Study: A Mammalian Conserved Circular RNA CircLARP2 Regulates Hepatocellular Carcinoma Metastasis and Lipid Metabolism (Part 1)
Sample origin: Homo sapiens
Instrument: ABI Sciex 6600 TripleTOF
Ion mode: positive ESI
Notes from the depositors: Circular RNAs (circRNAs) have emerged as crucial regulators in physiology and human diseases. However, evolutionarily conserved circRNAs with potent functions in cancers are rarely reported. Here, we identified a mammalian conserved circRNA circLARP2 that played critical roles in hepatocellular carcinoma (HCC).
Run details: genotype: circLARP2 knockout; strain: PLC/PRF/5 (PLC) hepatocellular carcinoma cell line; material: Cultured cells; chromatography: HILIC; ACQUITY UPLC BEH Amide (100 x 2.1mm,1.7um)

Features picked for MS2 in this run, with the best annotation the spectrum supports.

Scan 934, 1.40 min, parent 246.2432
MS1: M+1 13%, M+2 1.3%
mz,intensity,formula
41.038,10,C3H5+
43.055,19,C3H7+
44.049,6,
57.071,23,C4H9+
70.065,43,
88.075,62,
102.091,16,
106.085,33,
228.233,27,C14H30NO+ (H2O lost)
246.244,100,precursor
Assignment: Composition C14H32NO2+; not identified further. Confidence 1.00.

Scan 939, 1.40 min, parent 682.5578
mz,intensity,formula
264.270,100,C18H34N+
502.481,60,C30H64NO4+
502.500,40,C34H64NO+
520.513,20,
Assignment: Composition C40H76NO7+; not identified further. Confidence 0.92.

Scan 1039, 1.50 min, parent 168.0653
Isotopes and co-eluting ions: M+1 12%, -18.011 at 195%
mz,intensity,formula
41.036,4,
53.036,5,
65.037,12,
67.055,30,C5H7+
77.036,9,
79.052,5,
94.064,100,C6H8N+ (C2H2O3 lost)
106.066,16,C7H8N+ (CH2O3 lost)
122.062,46,
150.056,75,C8H8NO2+ (H2O lost)
Assignment: Ion C8H10NO3+, likely [M+H]+ of C8H9NO3; structure open. Likely class: Pyridines and derivatives. Confidence 0.95.
Structure candidates for C8H9NO3 [M+H]+, most likely first: Pyridoxal, Cc1ncc(CO)c(C=O)c1O 0.14; not listed 0.86

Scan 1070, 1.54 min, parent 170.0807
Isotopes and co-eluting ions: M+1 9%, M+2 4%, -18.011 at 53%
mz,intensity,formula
77.039,6,C6H5+ (C2H7NO3 lost)
79.057,5,
106.066,4,C7H8N+ (CH2O2 + H2O lost)
124.077,7,C7H10NO+ (CH2O2 lost)
134.059,100,C8H8NO+ (2 H2O lost)
152.073,14,
Assignment: [M+H]+ of pyridoxine (C8H11NO3); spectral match. Cc1ncc(CO)c(CO)c1O. Compound class: Organoheterocyclic compounds > Pyridines and derivatives.

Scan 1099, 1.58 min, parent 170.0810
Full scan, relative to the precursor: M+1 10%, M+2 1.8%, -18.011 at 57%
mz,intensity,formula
77.037,6,
79.053,5,C6H7+ (C2H5NO3 lost)
124.075,6,C7H10NO+ (CH2O2 lost)
134.059,100,C8H8NO+ (2 H2O lost)
152.069,12,C8H10NO2+ (H2O lost)
Assignment: Neutral formula C8H11NO3 ([M+H]+); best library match pyridoxine, SMILES Cc1ncc(CO)c(CO)c1O. Class: Pyridines and derivatives.

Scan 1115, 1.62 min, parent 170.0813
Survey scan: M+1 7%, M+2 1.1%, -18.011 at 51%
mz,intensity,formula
77.038,6,C6H5+ (C2H7NO3 lost)
79.053,5,C6H7+ (C2H5NO3 lost)
124.075,6,C7H10NO+ (CH2O2 lost)
134.059,100,C8H8NO+ (2 H2O lost)
152.069,12,C8H10NO2+ (H2O lost)
Assignment: [M+H]+, C8H11NO3, Cc1ncc(CO)c(CO)c1O, pyridoxine [level 2]. Belongs to Pyridines and derivatives.

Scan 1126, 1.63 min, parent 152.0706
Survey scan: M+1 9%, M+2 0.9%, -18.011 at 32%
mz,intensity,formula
65.040,14,
77.039,54,C6H5+ (C2H5NO2 lost)
79.053,43,C6H7+ (C2H3NO2 lost)
79.058,14,
80.050,24,C5H6N+ (C3H4O2 lost)
81.058,19,
94.066,14,C6H8N+ (C2H2O2 lost)
106.065,47,C7H8N+ (CH2O2 lost)
107.048,44,C7H7O+ (CH3NO lost)
134.060,100,C8H8NO+ (H2O lost)
Assignment: Composition C8H10NO2+; not identified further. Confidence 1.00.

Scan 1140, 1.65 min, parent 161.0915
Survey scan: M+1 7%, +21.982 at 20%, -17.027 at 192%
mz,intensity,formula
41.040,7,C3H5+
56.050,13,C3H6N+
84.044,100,C4H6NO+ (C2H7NO2 lost)
Assignment: Ion C6H13N2O3+, likely [M+H]+ of C6H12N2O3; structure open. Confidence 0.95.
Structure candidates for C6H12N2O3 [M+H]+, most likely first: Methyl 2,5-diamino-5-oxopentanoate, COC(=O)C(N)CCC(N)=O 0.12; not listed 0.88

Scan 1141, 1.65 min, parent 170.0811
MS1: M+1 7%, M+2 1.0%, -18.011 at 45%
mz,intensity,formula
77.038,5,C6H5+ (C2H7NO3 lost)
79.053,5,C6H7+ (C2H5NO3 lost)
106.065,4,C7H8N+ (CH2O2 + H2O lost)
124.073,6,
134.060,100,C8H8NO+ (2 H2O lost)
152.071,12,C8H10NO2+ (H2O lost)
Assignment: pyridoxine, C8H11NO3, [M+H]+, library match (level 2). SMILES Cc1ncc(CO)c(CO)c1O. (Pyridines and derivatives)

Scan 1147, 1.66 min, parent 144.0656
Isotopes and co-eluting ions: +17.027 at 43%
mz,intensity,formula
41.035,21,
44.011,7,
56.049,35,C3H6N+ (C3H4O3 lost)
77.038,7,
84.044,100,C4H6NO+ (C2H4O2 lost)
91.052,7,
95.011,7,
99.043,7,C5H7O2+ (CH3NO lost)
103.049,7,
115.052,7,
Assignment: Ion C6H10NO3+, likely [M+H]+ of C6H9NO3; structure open. Confidence 0.94.
Structure candidates for C6H9NO3 [M+H]+, most likely first: Methyl L-pyroglutamate, COC(=O)C1CCC(O)=N1 0.34; not listed 0.66

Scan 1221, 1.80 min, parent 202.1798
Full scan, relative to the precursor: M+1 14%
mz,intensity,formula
41.041,4,
44.051,12,
57.072,10,
59.052,8,
62.060,83,C2H8NO+
81.070,10,C6H9+
84.082,24,C5H10N+ tetrahydropyridinium (piperidine type)
85.067,13,
102.093,100,C5H12NO+
123.119,6,
Assignment: C11H23NO2, seen as [M+H]+. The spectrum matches 4-Hydroxy-1-(2-hydroxyethyl)-2,2,6,6-tetramethylpiperidine, CC1(C)CC(O)CC(C)(C)N1CCO (MSI level 2).

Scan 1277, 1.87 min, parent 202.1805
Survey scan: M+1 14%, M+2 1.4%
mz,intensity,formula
44.052,12,
57.071,6,C4H9+
62.060,36,C2H8NO+
84.084,13,
85.063,21,
102.091,100,C5H12NO+
202.182,5,precursor
Assignment: Neutral formula C11H23NO2 ([M+H]+); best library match 4-Hydroxy-1-(2-hydroxyethyl)-2,2,6,6-tetramethylpiperidine, SMILES CC1(C)CC(O)CC(C)(C)N1CCO. Regioisomers cannot be ruled out by MS2.

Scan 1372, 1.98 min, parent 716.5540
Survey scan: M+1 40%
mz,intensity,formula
184.074,100,
575.503,30,C37H67O4+
716.551,75,precursor
Assignment: ether phosphatidylcholine; PC O-32:2; C40H78NO7P; [M+H]+.

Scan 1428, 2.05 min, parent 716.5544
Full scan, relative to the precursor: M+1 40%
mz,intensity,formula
184.072,100,C5H15NO4P+
575.514,18,C34H72O4P+
716.563,55,precursor
Assignment: Lipid: PC O-32:2 (C40H78NO7P, [M+H]+).

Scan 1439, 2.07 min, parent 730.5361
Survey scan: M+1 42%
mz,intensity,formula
184.072,100,C5H15NO4P+
730.526,81,
Assignment: phosphatidylcholine; PC 32:2; C40H76NO8P; [M+H]+. Sum composition; the individual chains are not resolved.

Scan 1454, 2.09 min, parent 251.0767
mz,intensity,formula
59.046,10,
137.046,100,C5H5N4O+
Assignment: Ion C10H11N4O4+, likely [M+H]+ of C10H10N4O4; structure open. Confidence 0.99.
Structure candidates for C10H10N4O4 [M+H]+, most likely first: O=c1[nH]cnc2c1ncn2C1OC(CO)=CC1O 0.07; O=c1[nH]cnc2c1ncn2C1C=C(O)C(CO)O1 (in silico) 0.04; not listed 0.89

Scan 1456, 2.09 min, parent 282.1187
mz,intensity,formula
81.071,6,C6H9+
136.066,6,
150.078,100,C6H8N5+
Assignment: Composition C11H16N5O4+; not identified further. Confidence 0.98.

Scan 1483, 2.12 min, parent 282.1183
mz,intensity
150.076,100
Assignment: Composition C11H16N5O4+; not identified further. Confidence 0.98.

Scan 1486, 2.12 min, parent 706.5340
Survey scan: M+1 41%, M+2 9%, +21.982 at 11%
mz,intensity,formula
184.072,100,C5H15NO4P+
185.073,5,
Assignment: phosphatidylcholine; PC 30:0; C38H76NO8P; [M+H]+.

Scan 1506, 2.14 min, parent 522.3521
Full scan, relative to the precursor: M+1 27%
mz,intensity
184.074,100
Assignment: Composition C26H53NO7P+; not identified further. Likely class: Glycerophospholipids. Confidence 1.00.

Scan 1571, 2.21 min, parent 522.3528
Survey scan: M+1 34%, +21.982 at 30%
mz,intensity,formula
104.106,8,C5H14NO+
184.072,100,C5H15NO4P+
504.338,8,
522.355,11,precursor
Assignment: Lipid: LPC 18:1 (C26H52NO7P, [M+H]+).

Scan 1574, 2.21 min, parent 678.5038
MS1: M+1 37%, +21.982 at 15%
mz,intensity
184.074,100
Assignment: Lipid: PC 28:0 (C36H72NO8P, [M+H]+).

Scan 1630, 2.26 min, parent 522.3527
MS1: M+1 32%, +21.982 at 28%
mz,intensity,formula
86.097,4,C5H12N+
104.107,18,C5H14NO+
184.076,100,C12H10NO+
339.298,4,
504.319,4,
504.357,8,
Assignment: Composition C26H53NO7P+; not identified further. Likely class: Glycerophospholipids. Confidence 1.00.

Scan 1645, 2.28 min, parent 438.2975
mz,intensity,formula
89.057,67,
133.089,67,
239.138,67,C10H24O4P+
239.154,33,
266.286,100,C18H36N+
284.285,33,
420.284,33,C21H43NO5P+ (H2O lost)
Assignment: Composition C21H45NO6P+; not identified further. Confidence 0.93.

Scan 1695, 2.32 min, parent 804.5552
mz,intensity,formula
184.074,50,
184.101,2,
621.464,2,
621.503,2,
663.535,2,C44H71O4+
745.467,9,
745.517,4,C44H74O7P+ (C2H5NO lost)
766.582,12,
766.605,8,
804.559,100,precursor
Assignment: Fragments are those of a phosphatidylcholine. Mass fits PC 38:7, C46H78NO8P, as [M+H]+.

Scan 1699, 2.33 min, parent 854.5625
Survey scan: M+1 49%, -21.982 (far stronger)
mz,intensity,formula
184.069,21,
550.346,10,
671.472,21,
769.522,10,
795.429,21,
795.489,100,C45H73NaO8P+ (C3H9N lost)
795.528,73,
844.478,21,
844.515,10,
844.572,10,
Assignment: Lipid PC 40:7 (C48H82NO8P, [M+Na]+); chains and positions are not fixed. Another ion of the same compound would help confirm this. Confidence 0.92.

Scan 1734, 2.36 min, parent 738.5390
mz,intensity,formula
146.980,4,
184.076,22,C12H10NO+
361.264,9,
361.288,4,
378.273,4,
533.500,9,
597.490,9,
679.481,22,
679.510,9,C40H72O6P+ (H6NNaO lost)
738.546,100,precursor
Assignment: Composition C40H78NNaO7P+; not identified further. Likely class: Glycerophospholipids. Another ion of the same compound would help confirm this. Confidence 0.93.

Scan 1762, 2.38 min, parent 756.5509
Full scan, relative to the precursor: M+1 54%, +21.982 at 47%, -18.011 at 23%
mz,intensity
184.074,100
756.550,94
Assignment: Ion C42H79NO8P+, likely [M+H]+ of C42H78NO8P; structure open. Likely class: Glycerophospholipids. Confidence 0.97.

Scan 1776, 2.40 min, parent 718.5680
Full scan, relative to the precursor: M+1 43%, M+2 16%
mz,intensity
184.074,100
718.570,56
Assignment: Ion C40H81NO7P+, likely [M+H]+ of C40H80NO7P; structure open. Likely class: Glycerophospholipids. Confidence 0.99.

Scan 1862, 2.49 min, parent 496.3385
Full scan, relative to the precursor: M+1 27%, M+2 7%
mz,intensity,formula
86.095,10,
104.104,75,
125.003,7,
184.074,100,
313.281,7,
419.268,10,
478.328,13,C24H49NO6P+ (H2O lost)
496.339,44,precursor
Assignment: [M]+ of LPC 16:0, C24H51NO7P; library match, given at the level the spectrum supports. Belongs to lysophosphatidylcholine.

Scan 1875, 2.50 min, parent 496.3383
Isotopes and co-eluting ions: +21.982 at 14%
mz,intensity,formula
86.097,10,C5H12N+
89.064,5,
104.106,58,C5H14NO+
184.072,100,C5H15NO4P+
419.259,5,C21H40O6P+ (C3H11NO lost)
478.319,21,
496.341,29,precursor
Assignment: [M+H]+ of LPC 16:0, C24H50NO7P (rule-based lipid annotation).

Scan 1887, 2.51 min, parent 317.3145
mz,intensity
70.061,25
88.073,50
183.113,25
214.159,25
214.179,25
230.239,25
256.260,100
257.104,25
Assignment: No annotation.

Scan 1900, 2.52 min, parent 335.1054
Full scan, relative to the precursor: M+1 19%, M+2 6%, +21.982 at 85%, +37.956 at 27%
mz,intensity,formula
70.028,4,
87.023,4,
91.054,22,C7H7+ benzyl/tropylium
98.023,24,C4H4NO2+
114.036,55,C5H8NS+
142.027,4,
160.044,100,C6H10NO2S+
176.068,77,
189.070,14,
Assignment: Penicillin G, C16H18N2O4S, [M+H]+, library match (level 2). SMILES CC1(C)SC2C(N=C(O)Cc3ccccc3)C(=O)N2C1C(=O)O. Class: Organic acids and derivatives / Carboxylic acids and derivatives.

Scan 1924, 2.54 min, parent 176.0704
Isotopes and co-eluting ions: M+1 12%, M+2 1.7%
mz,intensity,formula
43.017,100,C2H3O+
70.026,40,
79.057,13,
91.054,85,C7H7+ (C3H3NO2 lost)
98.025,73,C4H4NO2+ (C6H6 lost)
103.055,13,C8H7+ (C2H3NO2 lost)
130.065,19,C9H8N+ (CH2O2 lost)
131.066,13,
133.052,19,
176.074,19,
Assignment: Composition C10H10NO2+; not identified further. Possibly formed in the source. Confidence 1.00.

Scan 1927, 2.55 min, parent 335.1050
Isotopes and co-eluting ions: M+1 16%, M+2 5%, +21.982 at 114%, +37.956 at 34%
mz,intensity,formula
91.056,14,C4H11S+
98.023,14,C4H4NO2+
114.036,55,C5H8NS+
160.042,100,C6H10NO2S+
176.070,88,C10H10NO2+
189.068,13,
Assignment: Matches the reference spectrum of Penicillin G. Formula C16H18N2O4S, ion [M+H]+, structure CC1(C)SC2C(N=C(O)Cc3ccccc3)C(=O)N2C1C(=O)O. Class: Carboxylic acids and derivatives.

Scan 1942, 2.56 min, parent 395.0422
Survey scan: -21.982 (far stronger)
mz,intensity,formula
59.061,100,C2H7N2+
219.972,100,
254.007,100,
395.044,100,precursor
Assignment: Composition C16H17KN2NaO4S+; not identified further. Another ion of the same compound would help confirm this. Confidence 0.93.

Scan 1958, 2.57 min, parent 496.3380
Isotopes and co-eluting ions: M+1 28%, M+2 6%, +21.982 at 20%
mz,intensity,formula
60.080,7,C3H10N+
86.091,5,
104.107,75,C5H14NO+
184.074,100,
258.117,5,
313.271,7,C19H37O3+
478.335,26,
Assignment: [M+H]+ of LPC 16:0, C24H50NO7P (rule-based lipid annotation). Branching and the place of the chain on the backbone are not determined.

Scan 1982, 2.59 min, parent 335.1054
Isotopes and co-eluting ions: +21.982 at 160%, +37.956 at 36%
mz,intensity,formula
70.029,4,
87.026,5,C4H7S+
91.050,17,C2H7N2O2+
98.019,13,
114.037,50,C5H8NS+
160.040,100,C9H6NO2+
176.068,88,
189.069,14,
Assignment: C16H18N2O4S, seen as [M+H]+. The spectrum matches Penicillin G, C(C(O)=NC1C(=O)N2C1SC(C)(C)C2C(=O)O)c1ccccc1 (MSI level 2). Class: Organic acids and derivatives > Carboxylic acids and derivatives.
